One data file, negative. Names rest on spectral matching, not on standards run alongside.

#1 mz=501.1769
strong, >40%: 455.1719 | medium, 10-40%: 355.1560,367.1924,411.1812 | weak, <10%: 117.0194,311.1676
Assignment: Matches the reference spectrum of Dehydroaustinol. Formula C25H28O8, ion [M+HCOO]-, structure C=C1C2(C=CC(=O)OC2(C)C)CCC2(C)C13OC14C(=O)OC(C)(C(=C)C12C(=O)OC4C)C3O. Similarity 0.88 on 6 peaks.
Assigned peaks: 117.0194: C4H5O4- | 355.1560: C21H23O5- | 367.1924: C23H27O4- | 411.1812: C24H27O6- loss of C2H2O4 | 455.1719: C25H27O8- loss of CH2O2

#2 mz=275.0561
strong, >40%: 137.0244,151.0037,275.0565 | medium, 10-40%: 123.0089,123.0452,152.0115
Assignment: Composition C14H11O6-; not identified further.
Assigned peaks: 123.0452: C7H7O2- | 137.0244: C7H5O3- | 152.0115: C7H4O4-• | 275.0565: C14H11O6- (precursor)

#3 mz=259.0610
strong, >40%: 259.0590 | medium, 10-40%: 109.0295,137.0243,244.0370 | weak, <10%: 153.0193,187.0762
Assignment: No confident match or formula.

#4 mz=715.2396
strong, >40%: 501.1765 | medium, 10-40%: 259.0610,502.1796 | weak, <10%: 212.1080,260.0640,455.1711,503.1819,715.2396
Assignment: No annotation.

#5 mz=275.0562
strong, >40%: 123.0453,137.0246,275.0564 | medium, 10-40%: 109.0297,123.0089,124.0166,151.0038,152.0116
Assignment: Composition C14H11O6-; not identified further.
Assigned peaks: 109.0297: C6H5O2- | 123.0453: C7H7O2- | 124.0166: C6H4O3-• | 137.0246: C7H5O3- | 152.0116: C7H4O4-• | 275.0564: C14H11O6- (precursor)

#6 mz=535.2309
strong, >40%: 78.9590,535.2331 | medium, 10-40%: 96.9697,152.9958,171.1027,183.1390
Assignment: C24H40O11P-; most likely C24H41O11P as [M-H]-. No structure assigned.
Assigned peaks: 78.9590: O3P- | 96.9697: H2O4P- | 152.9958: C3H6O5P- | 171.1027: C9H15O3- | 183.1390: C11H19O2- | 535.2331: C24H40O11P- (precursor)

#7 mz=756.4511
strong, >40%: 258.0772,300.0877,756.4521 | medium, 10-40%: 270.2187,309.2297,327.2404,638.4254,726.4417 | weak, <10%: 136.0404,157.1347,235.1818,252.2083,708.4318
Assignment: Unknown.

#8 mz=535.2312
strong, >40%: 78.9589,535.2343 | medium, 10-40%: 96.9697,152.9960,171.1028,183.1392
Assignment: C24H40O11P-; most likely C24H41O11P as [M-H]-. No structure assigned.
Assigned peaks: 78.9589: O3P- | 96.9697: H2O4P- | 152.9960: C3H6O5P- | 171.1028: C9H15O3- | 183.1392: C11H19O2- | 535.2343: C24H40O11P- (precursor)

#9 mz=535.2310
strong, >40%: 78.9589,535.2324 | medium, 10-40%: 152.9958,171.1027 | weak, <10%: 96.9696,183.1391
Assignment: C24H40O11P-; most likely C24H41O11P as [M-H]-. No structure assigned. Class: Glycerophospholipids.
Assigned peaks: 78.9589: O3P- | 96.9696: H2O4P- | 152.9958: C3H6O5P- | 171.1027: C9H15O3- | 183.1391: C11H19O2- | 535.2324: C24H40O11P- (precursor)

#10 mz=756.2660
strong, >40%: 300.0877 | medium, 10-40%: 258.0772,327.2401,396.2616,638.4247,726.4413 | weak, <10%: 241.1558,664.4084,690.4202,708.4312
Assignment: Not annotated.

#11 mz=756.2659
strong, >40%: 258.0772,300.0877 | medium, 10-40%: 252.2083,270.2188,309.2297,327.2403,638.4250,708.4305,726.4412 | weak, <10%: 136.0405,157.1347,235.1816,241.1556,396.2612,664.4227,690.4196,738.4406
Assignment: No annotation.

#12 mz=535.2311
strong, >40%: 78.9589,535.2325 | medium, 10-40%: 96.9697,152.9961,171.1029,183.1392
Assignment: C24H40O11P-; most likely C24H41O11P as [M-H]-. No structure assigned.
Assigned peaks: 78.9589: O3P- | 96.9697: H2O4P- | 152.9961: C3H6O5P- | 171.1029: C9H15O3- | 183.1392: C11H19O2- | 535.2325: C24H40O11P- (precursor)
